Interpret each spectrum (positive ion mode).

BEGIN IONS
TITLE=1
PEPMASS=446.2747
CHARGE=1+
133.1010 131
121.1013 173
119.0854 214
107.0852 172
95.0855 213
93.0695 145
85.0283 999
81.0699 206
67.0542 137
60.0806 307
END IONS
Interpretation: Likely formula C22H39NO8 ([M+H]+, ion C22H40NO8+). Estimated probability 0.90. tR 1.7 min. Collision energy 30.
Peak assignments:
  60.0806 C3H10N+
  67.0542 C5H7+
  81.0699 C6H9+
  85.0283 C4H5O2+
  93.0695 C7H9+
  95.0855 C7H11+
  107.0852 C8H11+
  119.0854 C9H11+
  121.1013 C9H13+
  133.1010 C10H13+

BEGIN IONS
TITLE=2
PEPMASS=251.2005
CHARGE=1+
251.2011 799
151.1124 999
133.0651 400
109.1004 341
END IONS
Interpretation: The ion is C16H27O2+. Estimated probability 0.94. tR 1.7 min. Collision energy 30.
Peak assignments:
  109.1004 C8H13+
  133.0651 C9H9O+
  151.1124 C10H15O+
  251.2011 C16H27O2+ (precursor)
Candidates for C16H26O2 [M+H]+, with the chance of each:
  [(E)-hex-3-enyl] (2Z,4Z)-deca-2,4-dienoate, CCC=CCCOC(=O)C=CC=CCCCCC, p=0.07
  [(E)-hex-3-enyl] (2Z)-3,7-dimethylocta-2,6-dienoate, CCC=CCCOC(=O)C=C(C)CCC=C(C)C, p=0.05
  other, p=0.88

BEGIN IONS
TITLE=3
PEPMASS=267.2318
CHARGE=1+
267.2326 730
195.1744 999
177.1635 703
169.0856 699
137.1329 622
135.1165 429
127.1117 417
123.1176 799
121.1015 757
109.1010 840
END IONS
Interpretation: The ion is C17H31O2+. Estimated probability 1.00. tR 1.7 min. Collision energy 30.
Peak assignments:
  109.1010 C8H13+
  121.1015 C9H13+
  123.1176 C9H15+
  127.1117 C8H15O+
  135.1165 C10H15+
  137.1329 C10H17+
  177.1635 C13H21+ (C4H10O2 lost)
  195.1744 C13H23O+ (C4H8O lost)
  267.2326 C17H31O2+ (precursor)

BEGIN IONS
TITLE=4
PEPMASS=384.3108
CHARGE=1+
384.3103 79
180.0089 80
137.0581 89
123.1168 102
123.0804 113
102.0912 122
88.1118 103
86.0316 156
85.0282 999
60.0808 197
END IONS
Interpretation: The ion is C22H42NO4+. Class: Fatty Acyls. Estimated probability 0.98. tR 1.7 min. Collision energy 30.
Peak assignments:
  60.0808 C3H10N+
  85.0282 C4H5O2+
  88.1118 C5H14N+
  102.0912 C5H12NO+
  123.0804 C8H11O+
  123.1168 C9H15+
  384.3103 C22H42NO4+ (precursor)

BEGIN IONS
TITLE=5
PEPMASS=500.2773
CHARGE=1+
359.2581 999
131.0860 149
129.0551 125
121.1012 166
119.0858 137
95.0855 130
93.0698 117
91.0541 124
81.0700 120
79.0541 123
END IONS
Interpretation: Fragments are those of a lysophosphatidylethanolamine. Mass fits LPE 20:5, C25H42NO7P, as [M+H]+. tR 1.7 min. Collision energy 30.
Peak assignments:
  79.0541 C6H7+
  81.0700 C6H9+
  91.0541 C7H7+
  93.0698 C7H9+
  95.0855 C7H11+
  119.0858 C9H11+
  121.1012 C9H13+
  129.0551 C6H9O3+
  131.0860 C10H11+
  359.2581 C23H35O3+

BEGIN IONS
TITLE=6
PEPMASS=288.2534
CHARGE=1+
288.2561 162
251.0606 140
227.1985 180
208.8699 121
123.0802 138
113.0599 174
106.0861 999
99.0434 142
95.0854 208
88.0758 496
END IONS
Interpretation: Lauryl diethanolamide, CCCCCCCCCCCC(=O)N(CCO)CCO or a close isomer (C16H33NO3, [M+H]+). Class: Fatty Acyls. Estimated probability 0.94. tR 1.7 min. Collision energy 30.
Peak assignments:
  88.0758 C4H10NO+
  95.0854 C7H11+
  99.0434 C5H7O2+
  106.0861 C4H12NO2+
  113.0599 C6H9O2+
  123.0802 C8H11O+
  288.2561 C16H34NO3+ (precursor)
Candidates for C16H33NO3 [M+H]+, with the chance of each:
  Lauryl diethanolamide, CCCCCCCCCCCC(=O)N(CCO)CCO, p=0.15
  other, p=0.85

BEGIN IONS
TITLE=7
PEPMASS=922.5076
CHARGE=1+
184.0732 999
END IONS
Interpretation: Unassigned. tR 1.7 min. Collision energy 30.

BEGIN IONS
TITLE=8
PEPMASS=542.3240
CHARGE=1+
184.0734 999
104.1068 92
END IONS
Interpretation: Level 3: LPC 20:5 | C28H48NO7P | [M+H]+. Double-bond position and branching are not determined. tR 1.7 min. Collision energy 30.
Peak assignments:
  104.1068 C5H14NO+
  184.0734 C5H15NO4P+

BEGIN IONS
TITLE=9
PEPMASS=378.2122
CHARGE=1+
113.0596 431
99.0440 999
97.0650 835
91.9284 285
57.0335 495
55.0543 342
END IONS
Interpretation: Likely formula C17H28O8 ([M+NH4]+, ion C17H32NO8+). Estimated probability 0.89. tR 1.7 min. Collision energy 30.
Peak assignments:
  55.0543 C4H7+
  57.0335 C3H5O+
  97.0650 C6H9O+
  99.0440 C5H7O2+
  113.0596 C6H9O2+
Candidates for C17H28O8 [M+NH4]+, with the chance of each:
  C(OCC(COCC1CO1)(COCC1CO1)COCC1CO1)C1CO1, p=0.29
  CCC(=O)OCC(COC(=O)CC)(COC(=O)CC)COC(=O)CC, p=0.05
  other, p=0.66

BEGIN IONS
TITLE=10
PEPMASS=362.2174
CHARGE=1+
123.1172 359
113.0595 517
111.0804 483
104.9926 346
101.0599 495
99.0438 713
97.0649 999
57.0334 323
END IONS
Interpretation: The ion is C17H32NO7+. Estimated probability 0.97. tR 1.7 min. Collision energy 30.
Peak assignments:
  57.0334 C3H5O+
  97.0649 C6H9O+
  99.0438 C5H7O2+
  101.0599 C5H9O2+
  111.0804 C7H11O+
  113.0595 C6H9O2+
  123.1172 C9H15+

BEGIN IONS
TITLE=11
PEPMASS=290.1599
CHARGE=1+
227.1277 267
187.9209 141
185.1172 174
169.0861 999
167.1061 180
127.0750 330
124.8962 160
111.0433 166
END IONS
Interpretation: Likely formula C13H20O6 ([M+NH4]+, ion C13H24NO6+). Estimated probability 0.83. tR 1.7 min. Collision energy 30.
Peak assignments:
  111.0433 C6H7O2+
  127.0750 C7H11O2+
  167.1061 C10H15O2+
  169.0861 C9H13O3+
  185.1172 C10H17O3+
  227.1277 C12H19O4+ (CH5NO2 lost)

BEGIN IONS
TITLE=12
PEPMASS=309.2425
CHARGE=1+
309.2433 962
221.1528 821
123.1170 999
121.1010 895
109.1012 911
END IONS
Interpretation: The ion is C19H33O3+. Estimated probability 0.97. tR 1.7 min. Collision energy 30.
Peak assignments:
  109.1012 C8H13+
  121.1010 C9H13+
  123.1170 C9H15+
  221.1528 C14H21O2+ (C5H12O lost)
  309.2433 C19H33O3+ (precursor)

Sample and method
Sample origin: Caenorhabditis elegans
Acquired on: Thermo Orbitrap ID-X Tribrid
Study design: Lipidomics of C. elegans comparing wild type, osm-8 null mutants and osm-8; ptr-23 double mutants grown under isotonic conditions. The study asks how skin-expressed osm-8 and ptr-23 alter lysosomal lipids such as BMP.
Sample: material: whole worms (day 1 adults); time: day 1 adult; genotype: wild type; method: positive mode lipidomics, C18; medium: NGM plates with OP50, 51 mM NaCl
Study: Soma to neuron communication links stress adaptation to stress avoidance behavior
